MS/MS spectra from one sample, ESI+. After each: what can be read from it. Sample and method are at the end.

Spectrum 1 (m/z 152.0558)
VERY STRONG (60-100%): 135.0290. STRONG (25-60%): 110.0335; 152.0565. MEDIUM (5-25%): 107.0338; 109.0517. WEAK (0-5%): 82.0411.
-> Composition C5H6N5O+; not identified further. Estimated probability 1.00. Retention time: 0.4 min.
Peak assignments: m/z 152.0565 precursor; m/z 135.0290 C5H3N4O+; m/z 110.0335 C4H4N3O+; m/z 107.0338 C4H3N4+

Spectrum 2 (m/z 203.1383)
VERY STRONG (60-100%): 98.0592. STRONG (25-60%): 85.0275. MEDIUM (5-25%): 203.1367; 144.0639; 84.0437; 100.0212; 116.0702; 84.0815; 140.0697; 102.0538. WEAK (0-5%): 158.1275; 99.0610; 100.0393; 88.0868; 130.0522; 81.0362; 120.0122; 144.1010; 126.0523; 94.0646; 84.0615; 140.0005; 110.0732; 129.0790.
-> Composition C9H19N2O3+; not identified further. Estimated probability 1.00. Retention time: 0.3 min.
Peak assignments: m/z 203.1367 precursor; m/z 144.0639 C6H10NO3+; m/z 140.0697 C7H10NO2+; m/z 116.0702 C5H10NO2+; m/z 102.0538 C4H8NO2+; m/z 100.0393 C4H6NO2+; m/z 98.0592 C5H8NO+; m/z 85.0275 C4H5O2+; m/z 84.0437 C4H6NO+

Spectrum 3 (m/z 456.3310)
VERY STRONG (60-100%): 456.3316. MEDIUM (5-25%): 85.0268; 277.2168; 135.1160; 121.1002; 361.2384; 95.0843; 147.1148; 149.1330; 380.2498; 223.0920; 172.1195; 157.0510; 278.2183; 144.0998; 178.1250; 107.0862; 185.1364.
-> Lipid: CAR 18:2;O2 (C25H45NO6, [M+H]+). Retention time: 5.4 min.
Peak assignments: m/z 456.3316 precursor; m/z 157.0510 C10H7NO+•; m/z 135.1160 C10H15+; m/z 121.1002 C9H13+; m/z 95.0843 C7H11+

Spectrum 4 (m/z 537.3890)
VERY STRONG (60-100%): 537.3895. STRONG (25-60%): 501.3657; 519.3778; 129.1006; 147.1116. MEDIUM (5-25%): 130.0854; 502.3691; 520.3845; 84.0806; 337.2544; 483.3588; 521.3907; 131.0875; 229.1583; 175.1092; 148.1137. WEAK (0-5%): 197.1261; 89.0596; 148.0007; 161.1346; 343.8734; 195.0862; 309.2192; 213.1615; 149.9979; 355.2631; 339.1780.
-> Likely formula C30H52N2O6 ([M+H]+, ion C30H53N2O6+). Estimated probability 0.96. Retention time: 4.0 min.
Peak assignments: m/z 537.3895 precursor; m/z 520.3845 C30H52N2O5+•; m/z 519.3778 C30H51N2O5+; m/z 501.3657 C30H49N2O4+; m/z 339.1780 C18H27O6+; m/z 337.2544 C17H37O6+; m/z 229.1583 C16H21O+; m/z 213.1615 C16H21+; m/z 197.1261 C10H17N2O2+; m/z 147.1116 C6H15N2O2+; m/z 130.0854 C6H12NO2+; m/z 129.1006 C6H13N2O+; m/z 84.0806 C5H10N+

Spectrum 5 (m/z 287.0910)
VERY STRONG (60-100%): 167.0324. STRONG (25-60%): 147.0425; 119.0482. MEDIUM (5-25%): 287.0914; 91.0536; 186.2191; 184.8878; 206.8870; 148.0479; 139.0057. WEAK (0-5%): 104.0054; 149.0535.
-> Putatively Sakuranetin (C16H14O5, [M+H]+): COc1cc(O)c2c(c1)OC(c1ccc(O)cc1)CC2=O. Retention time: 5.2 min.
Peak assignments: m/z 287.0914 precursor; m/z 167.0324 C8H7O4+; m/z 147.0425 C9H7O2+; m/z 119.0482 C8H7O+; m/z 91.0536 C7H7+ benzyl/tropylium

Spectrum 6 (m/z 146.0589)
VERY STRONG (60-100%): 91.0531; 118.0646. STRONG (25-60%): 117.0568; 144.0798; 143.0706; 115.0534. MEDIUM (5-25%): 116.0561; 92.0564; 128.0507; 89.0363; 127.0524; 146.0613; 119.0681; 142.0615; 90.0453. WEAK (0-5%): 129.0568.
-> Composition C9H8NO+; not identified further. Estimated probability 1.00. Retention time: 1.0 min.
Peak assignments: m/z 118.0646 C8H8N+; m/z 117.0568 C8H7N+•; m/z 91.0531 C7H7+

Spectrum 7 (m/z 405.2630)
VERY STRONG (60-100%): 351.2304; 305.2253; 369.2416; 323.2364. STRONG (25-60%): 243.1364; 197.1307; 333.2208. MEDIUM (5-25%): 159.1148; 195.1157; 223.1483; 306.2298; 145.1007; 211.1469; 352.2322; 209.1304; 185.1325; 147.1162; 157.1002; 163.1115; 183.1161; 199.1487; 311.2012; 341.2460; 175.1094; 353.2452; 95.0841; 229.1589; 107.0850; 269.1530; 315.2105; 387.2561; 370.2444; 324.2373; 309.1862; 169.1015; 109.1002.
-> Neutral formula C24H36O5 ([M+H]+); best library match 3a-7,12-diketo-cholanic-acid, SMILES C(=O)(O)CCC(C)C1CCC2C3C(=O)CC4CC(O)CCC4(C)C3CC(=O)C12C. Retention time: 4.6 min.
Peak assignments: m/z 369.2416 C24H33O3+; m/z 351.2304 C24H31O2+; m/z 341.2460 C23H33O2+; m/z 333.2208 C24H29O+; m/z 323.2364 C23H31O+; m/z 305.2253 C23H29+; m/z 243.1364 C16H19O2+; m/z 211.1469 C16H19+; m/z 209.1304 C16H17+; m/z 197.1307 C15H17+; m/z 195.1157 C15H15+; m/z 183.1161 C14H15+; m/z 163.1115 C11H15O+; m/z 157.1002 C12H13+; m/z 147.1162 C11H15+; m/z 145.1007 C11H13+; m/z 107.0850 C8H11+

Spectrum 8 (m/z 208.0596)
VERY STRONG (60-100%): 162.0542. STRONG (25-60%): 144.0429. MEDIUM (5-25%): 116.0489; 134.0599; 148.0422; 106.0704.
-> Likely formula C10H9NO4 ([M+H]+, ion C10H10NO4+). Likely class: Indoles and derivatives. Estimated probability 0.99. Retention time: 1.9 min.
Peak assignments: m/z 162.0542 C9H8NO2+; m/z 144.0429 C9H6NO+; m/z 134.0599 C8H8NO+; m/z 116.0489 C8H6N+
Candidates for C10H9NO4 [M+H]+, with the chance of each: 2-(7-hydroxy-2-oxo-1,3-dihydroindol-3-yl)acetic acid, O=C(O)CC1C(=O)Nc2c(O)cccc21: 14%; 2-(6-hydroxy-2-oxo-1,3-dihydroindol-3-yl)acetic acid, O=C(O)CC1C(=O)Nc2cc(O)ccc21: 5%; 2-(5-hydroxy-2-oxo-1,3-dihydroindol-3-yl)acetic acid, O=C(O)CC1C(=O)Nc2ccc(O)cc21 (in silico): 3%; not listed: 78%

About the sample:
Species: Mus musculus
Instrument: maXis
Preparation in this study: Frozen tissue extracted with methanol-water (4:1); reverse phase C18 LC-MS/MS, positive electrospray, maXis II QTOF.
Study design: Mice on normal chow or a protein restricted diet were gavaged with one of three isotopically labeled conjugated bile acids (Leu-CA, Phe-CA, Tyr-CA). Liver, small intestine and colon were extracted and analysed by LC-MS/MS to follow bile acid metabolism across tissues and diets.
Sample: treatment: gavage of labeled Phe-CA; material: small intestine; medium: normal chow; latitude and longitude as deposited: 32.88 N, 117.23 W; extract: methanol-water (4:1); sex: female; method: C18 reverse phase, ESI positive, maXis II
Study: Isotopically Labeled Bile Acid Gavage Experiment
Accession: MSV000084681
